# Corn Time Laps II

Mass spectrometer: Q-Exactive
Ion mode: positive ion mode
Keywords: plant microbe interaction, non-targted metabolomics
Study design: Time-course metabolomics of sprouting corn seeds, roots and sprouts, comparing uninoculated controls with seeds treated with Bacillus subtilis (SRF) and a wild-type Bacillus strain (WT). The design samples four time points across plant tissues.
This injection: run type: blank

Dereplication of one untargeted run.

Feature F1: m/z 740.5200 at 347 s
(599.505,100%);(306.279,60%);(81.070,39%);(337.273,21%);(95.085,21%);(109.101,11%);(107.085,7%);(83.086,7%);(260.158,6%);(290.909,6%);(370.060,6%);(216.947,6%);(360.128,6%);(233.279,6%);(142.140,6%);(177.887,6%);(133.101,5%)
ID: Assigned ions: 599.505 C39H67O4+, 337.273 C21H37O3+, 306.279 C20H36NO+, 81.070 C6H9+. PE 36:4, C41H74NO8P, [M+H]+; phosphatidylethanolamine by its class-specific fragments. Sum composition; the individual chains are not resolved.

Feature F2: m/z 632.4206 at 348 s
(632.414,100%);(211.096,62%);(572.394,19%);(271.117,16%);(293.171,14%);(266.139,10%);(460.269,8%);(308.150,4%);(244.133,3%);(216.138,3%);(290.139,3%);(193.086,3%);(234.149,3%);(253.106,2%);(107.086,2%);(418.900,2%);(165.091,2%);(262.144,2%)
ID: Not annotated.

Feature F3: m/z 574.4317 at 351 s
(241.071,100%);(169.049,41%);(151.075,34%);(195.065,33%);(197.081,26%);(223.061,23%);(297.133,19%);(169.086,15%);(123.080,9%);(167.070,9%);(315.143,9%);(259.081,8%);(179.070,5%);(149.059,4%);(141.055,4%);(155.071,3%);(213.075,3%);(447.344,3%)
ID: Fragment formulas: 241.071 C11H13O6+, 195.065 C10H11O4+, 169.049 C8H9O4+, 151.075 C9H11O2+. C31H60NO8+; most likely C31H56O8 as [M+NH4]+. No structure assigned. Confidence 0.92.

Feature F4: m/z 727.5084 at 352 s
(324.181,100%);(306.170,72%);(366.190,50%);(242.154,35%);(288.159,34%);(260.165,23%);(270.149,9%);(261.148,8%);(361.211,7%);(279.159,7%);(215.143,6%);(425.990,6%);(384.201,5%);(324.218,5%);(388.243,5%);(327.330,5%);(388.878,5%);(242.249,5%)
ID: No confident match or formula.

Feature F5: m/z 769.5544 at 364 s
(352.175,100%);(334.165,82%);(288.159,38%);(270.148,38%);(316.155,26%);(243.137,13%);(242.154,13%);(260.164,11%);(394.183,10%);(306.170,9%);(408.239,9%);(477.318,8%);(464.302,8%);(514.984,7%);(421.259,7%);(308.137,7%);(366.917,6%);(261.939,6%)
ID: No confident match or formula.

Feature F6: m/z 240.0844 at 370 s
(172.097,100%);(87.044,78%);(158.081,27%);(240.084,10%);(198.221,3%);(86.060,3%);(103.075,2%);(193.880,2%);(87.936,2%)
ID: C9H15NNaO5+; most likely C9H15NO5 as [M+Na]+. No structure assigned. Another ion of the same compound would help confirm this. Confidence 0.91.

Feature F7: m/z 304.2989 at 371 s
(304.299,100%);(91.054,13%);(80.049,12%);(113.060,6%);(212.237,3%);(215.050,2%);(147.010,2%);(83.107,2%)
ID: Assigned ions: 91.054 C7H7+, 80.049 C5H6N+. Composition C21H38N+; not identified further. Confidence 0.91.
Chance of each structure for C21H38N [M]+: Benzododecinium, CCCCCCCCCCCC[N+](C)(C)Cc1ccccc1 0.48; Cetylpyridinium, CCCCCCCCCCCCCCCC[n+]1ccccc1 0.10; something else 0.42

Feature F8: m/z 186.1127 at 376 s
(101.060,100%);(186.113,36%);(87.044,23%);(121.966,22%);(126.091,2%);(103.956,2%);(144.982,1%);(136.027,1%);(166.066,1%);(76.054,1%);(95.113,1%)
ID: Assigned ions: 101.060 C5H9O2+, 87.044 C4H7O2+. Composition C9H16NO3+; not identified further. Confidence 0.99.
